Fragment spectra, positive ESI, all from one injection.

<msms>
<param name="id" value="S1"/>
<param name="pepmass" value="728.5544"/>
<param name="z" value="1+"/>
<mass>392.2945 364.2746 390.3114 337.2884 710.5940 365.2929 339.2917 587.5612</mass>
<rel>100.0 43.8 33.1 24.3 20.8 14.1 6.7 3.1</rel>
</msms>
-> Fragment formulas: 392.2945 C27H38NO+, 390.3114 C21H45NO3P+, 337.2884 C25H37+. Ion C41H79NO7P+, likely [M+H]+ of C41H78NO7P; structure open. Class: Glycerophospholipids. Elutes at 3534 s.

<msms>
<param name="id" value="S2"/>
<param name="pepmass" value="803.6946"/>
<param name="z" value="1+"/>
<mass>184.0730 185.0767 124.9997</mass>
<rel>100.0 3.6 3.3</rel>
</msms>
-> Lipid: SM 41:0;O2 (C46H95N2O6P, [M+H]+). Elutes at 3799 s.

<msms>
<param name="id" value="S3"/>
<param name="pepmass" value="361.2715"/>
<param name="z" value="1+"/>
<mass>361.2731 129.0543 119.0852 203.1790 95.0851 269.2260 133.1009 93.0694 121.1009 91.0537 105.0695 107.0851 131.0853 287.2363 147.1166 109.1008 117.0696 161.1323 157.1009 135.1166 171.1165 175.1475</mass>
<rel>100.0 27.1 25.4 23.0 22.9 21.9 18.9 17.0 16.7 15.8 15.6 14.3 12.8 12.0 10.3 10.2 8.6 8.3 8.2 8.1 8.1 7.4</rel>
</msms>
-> Peaks explained: 269.2260 C20H29+, 203.1790 C15H23+, 133.1009 C10H13+, 129.0543 C6H9O3+, 119.0852 C9H11+, 95.0851 C7H11+. Ion formula C23H37O3+; adduct and structure open. Elutes at 3822 s.

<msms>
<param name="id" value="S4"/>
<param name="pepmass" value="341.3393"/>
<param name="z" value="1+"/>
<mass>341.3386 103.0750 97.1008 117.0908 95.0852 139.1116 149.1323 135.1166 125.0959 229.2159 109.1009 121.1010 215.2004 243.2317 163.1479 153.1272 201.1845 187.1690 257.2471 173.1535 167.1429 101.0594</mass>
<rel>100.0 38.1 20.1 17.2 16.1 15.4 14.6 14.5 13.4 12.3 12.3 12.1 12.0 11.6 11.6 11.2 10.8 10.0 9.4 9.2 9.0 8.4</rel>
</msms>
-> Tentative: behenic-acid (C22H44O2, [M+H]+), CCCCCCCCCCCCCCCCCCCCCC(=O)O, or a close isomer. The spectrum does not place double bonds or branches. Elutes at 3268 s.

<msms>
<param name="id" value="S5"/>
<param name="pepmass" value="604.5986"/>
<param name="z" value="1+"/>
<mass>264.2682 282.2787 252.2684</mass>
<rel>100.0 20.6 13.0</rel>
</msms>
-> Main product ions: 282.2787 C18H36NO+, 264.2682 C18H34N+, 252.2684 C17H34N+. Cer 18:1;O2/22:0, C40H79NO3, [M+H-H2O]+; ceramide by its class-specific fragments. Double-bond positions are not determined. Elutes at 3831 s.

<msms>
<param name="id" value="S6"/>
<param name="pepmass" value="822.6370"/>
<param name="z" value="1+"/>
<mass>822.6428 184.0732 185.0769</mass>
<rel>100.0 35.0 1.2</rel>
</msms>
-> ether phosphatidylcholine; PC O-40:5; C48H88NO7P; [M+H]+. Sum composition; the individual chains are not resolved. Elutes at 3631 s.

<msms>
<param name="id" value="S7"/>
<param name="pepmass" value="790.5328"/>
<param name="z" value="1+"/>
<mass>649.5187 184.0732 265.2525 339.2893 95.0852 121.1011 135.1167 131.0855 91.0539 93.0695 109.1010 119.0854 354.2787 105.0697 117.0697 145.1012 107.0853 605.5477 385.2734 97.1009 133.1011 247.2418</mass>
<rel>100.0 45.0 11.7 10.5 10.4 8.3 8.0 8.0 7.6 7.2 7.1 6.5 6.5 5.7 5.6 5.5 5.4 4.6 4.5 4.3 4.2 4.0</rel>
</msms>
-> Assigned ions: 339.2893 C21H39O3+, 265.2525 C18H33O+, 184.0732 C5H15NO4P+. Ion formula C45H77NO8P+; adduct and structure open. Elutes at 3198 s.

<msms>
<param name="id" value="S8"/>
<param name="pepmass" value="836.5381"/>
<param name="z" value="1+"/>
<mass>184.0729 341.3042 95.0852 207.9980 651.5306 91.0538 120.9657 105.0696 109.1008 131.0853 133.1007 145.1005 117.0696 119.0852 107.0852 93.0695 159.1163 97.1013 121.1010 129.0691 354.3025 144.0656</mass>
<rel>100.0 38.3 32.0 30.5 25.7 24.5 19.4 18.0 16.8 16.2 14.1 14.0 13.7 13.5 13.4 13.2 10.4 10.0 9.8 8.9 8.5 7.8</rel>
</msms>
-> Fragment formulas: 341.3042 C21H41O3+, 184.0729 C5H15NO4P+, 95.0852 C7H11+. Lipid PS 40:6 (C46H78NO10P, [M+H]+); chains and positions are not fixed. Elutes at 3054 s.

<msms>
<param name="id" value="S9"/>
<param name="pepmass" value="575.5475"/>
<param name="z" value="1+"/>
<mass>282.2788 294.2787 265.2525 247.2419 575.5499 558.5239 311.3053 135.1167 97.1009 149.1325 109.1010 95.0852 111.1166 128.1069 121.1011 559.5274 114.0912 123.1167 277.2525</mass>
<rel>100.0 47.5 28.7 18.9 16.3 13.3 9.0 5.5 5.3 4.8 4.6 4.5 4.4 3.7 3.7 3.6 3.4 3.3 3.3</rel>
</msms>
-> Fragments: 558.5239 C37H68NO2+, 311.3053 C19H39N2O+, 294.2787 C19H36NO+, 282.2788 C18H36NO+, 265.2525 C18H33O+, 247.2419 C18H31+. Ion formula C37H71N2O2+; adduct and structure open. Elutes at 3609 s.

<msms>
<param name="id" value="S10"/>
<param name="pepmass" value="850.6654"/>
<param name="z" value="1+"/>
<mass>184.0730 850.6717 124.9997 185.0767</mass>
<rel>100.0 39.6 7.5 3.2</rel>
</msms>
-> ether phosphatidylcholine; PC O-42:5; C50H92NO7P; [M+H]+. Elutes at 3693 s.

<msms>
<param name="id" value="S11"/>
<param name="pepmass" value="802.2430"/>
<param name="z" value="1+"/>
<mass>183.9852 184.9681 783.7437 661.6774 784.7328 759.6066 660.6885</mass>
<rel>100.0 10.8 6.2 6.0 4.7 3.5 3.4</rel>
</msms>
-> Unassigned. Elutes at 3812 s.

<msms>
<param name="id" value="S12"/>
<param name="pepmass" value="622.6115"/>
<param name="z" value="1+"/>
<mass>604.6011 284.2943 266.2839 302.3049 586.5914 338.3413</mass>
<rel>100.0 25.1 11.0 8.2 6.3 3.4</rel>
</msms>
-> Assigned ions: 604.6011 C40H78NO2+, 284.2943 C18H38NO+. Ion C40H80NO3+, likely [M+H]+ of C40H79NO3; structure open. Class: Sphingolipids. Elutes at 3755 s.

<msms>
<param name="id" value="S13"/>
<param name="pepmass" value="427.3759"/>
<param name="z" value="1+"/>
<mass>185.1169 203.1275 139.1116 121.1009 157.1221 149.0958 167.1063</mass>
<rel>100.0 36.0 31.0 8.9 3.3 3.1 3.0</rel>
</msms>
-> Assigned ions: 203.1275 C10H19O4+, 185.1169 C10H17O3+, 139.1116 C9H15O+. Ion C26H51O4+, likely [M+H]+ of C26H50O4; structure open. Class: Fatty Acyls. Elutes at 2862 s.
Possible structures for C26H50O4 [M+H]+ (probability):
- bis (2ethylhexyl) sebacate, CCCCC(CC)COC(=O)CCCCCCCCC(=O)OCC(CC)CCCC (0.22)
- Dioctyl sebacate, CCCCCCCCOC(=O)CCCCCCCCC(=O)OCCCCCCCC (0.09)
- none of these (0.69)

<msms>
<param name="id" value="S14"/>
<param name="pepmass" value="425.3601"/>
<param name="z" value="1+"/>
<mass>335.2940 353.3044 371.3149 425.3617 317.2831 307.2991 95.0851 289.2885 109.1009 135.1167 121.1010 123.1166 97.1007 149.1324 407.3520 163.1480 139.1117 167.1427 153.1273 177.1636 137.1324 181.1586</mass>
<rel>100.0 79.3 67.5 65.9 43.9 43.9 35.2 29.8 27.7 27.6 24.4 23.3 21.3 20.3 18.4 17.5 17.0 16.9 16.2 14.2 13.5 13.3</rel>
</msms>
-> Main product ions: 371.3149 C22H43O4+, 353.3044 C22H41O3+, 335.2940 C22H39O2+. Ion formula C26H49O4+; adduct and structure open. Elutes at 2882 s.

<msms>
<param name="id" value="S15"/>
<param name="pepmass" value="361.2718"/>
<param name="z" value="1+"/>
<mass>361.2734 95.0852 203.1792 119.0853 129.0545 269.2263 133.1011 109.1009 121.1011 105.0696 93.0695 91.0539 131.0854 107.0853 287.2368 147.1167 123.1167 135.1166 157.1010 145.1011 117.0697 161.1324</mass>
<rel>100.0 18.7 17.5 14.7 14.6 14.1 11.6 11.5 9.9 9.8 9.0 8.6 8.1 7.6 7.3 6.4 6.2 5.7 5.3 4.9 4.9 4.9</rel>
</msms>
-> Main product ions: 203.1792 C15H23+, 129.0545 C6H9O3+, 119.0853 C9H11+, 95.0852 C7H11+. Ion formula C23H37O3+; adduct and structure open. Elutes at 3684 s.

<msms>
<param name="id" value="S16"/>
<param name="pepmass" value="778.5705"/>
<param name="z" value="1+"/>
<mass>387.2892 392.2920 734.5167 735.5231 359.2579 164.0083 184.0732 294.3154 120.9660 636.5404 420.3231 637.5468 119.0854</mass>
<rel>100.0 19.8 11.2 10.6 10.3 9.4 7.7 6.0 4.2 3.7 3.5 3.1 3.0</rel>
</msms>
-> Main product ions: 392.2920 C20H43NO4P+, 387.2892 C25H39O3+, 359.2579 C23H35O3+. [M+H]+ of PE O-40:6, C45H80NO7P; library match, given at the level the spectrum supports. Sum composition; the individual chains are not resolved. Elutes at 3586 s.

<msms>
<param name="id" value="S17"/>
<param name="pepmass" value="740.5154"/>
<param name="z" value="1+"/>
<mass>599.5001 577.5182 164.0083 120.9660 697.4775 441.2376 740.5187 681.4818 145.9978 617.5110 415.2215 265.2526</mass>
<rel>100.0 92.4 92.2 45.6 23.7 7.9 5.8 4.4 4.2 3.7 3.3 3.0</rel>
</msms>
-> Fragment formulas: 697.4775 C37H71NaO8P+, 599.5001 C37H68NaO4+, 441.2376 C21H39NaO6P+, 164.0083 C2H8NNaO4P+, 145.9978 C2H6NNaO3P+. Ion C39H76NNaO8P+, likely [M+Na]+ of C39H76NO8P; structure open. Elutes at 3373 s.

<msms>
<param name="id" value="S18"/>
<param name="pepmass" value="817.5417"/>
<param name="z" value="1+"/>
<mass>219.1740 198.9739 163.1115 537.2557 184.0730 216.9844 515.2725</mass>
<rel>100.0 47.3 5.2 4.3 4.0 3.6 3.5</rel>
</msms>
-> No annotation. Elutes at 2833 s.

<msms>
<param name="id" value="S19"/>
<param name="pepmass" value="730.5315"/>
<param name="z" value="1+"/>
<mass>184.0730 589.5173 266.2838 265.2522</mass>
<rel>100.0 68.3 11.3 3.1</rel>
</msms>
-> Peaks explained: 589.5173 C38H69O4+, 266.2838 C18H36N+, 184.0730 C5H15NO4P+. Ion formula C40H77NO8P+; adduct and structure open. Class: Glycerophospholipids. Elutes at 3307 s.

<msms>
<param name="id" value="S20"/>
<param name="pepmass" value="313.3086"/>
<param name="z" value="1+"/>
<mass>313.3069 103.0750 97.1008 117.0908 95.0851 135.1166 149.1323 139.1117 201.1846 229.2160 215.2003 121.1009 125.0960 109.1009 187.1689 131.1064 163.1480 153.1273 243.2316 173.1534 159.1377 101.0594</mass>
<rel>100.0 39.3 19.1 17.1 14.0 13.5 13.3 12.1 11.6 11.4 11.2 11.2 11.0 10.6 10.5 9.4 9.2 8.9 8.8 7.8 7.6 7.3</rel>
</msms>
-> Peaks explained: 117.0908 C6H13O2+, 103.0750 C5H11O2+, 97.1008 C7H13+, 95.0851 C7H11+. Ion C20H41O2+, likely [M+H]+ of C20H40O2; structure open. Class: Fatty Acyls. Elutes at 2957 s.
Possible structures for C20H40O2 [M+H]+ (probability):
- Methyl nonadecanoate, CCCCCCCCCCCCCCCCCCC(=O)OC (0.27)
- none of these (0.73)

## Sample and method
Organism or sample type: Homo sapiens
Acquired on: LTQ Orbitrap Velos
Preparation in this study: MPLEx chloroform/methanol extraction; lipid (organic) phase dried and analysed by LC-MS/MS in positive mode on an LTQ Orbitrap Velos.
Time: 18 hours
Material: Calu-3 2B4 cells
Treatment: MERS-CoV delta35 mutant infection
Method: lipidomics, positive mode
Study: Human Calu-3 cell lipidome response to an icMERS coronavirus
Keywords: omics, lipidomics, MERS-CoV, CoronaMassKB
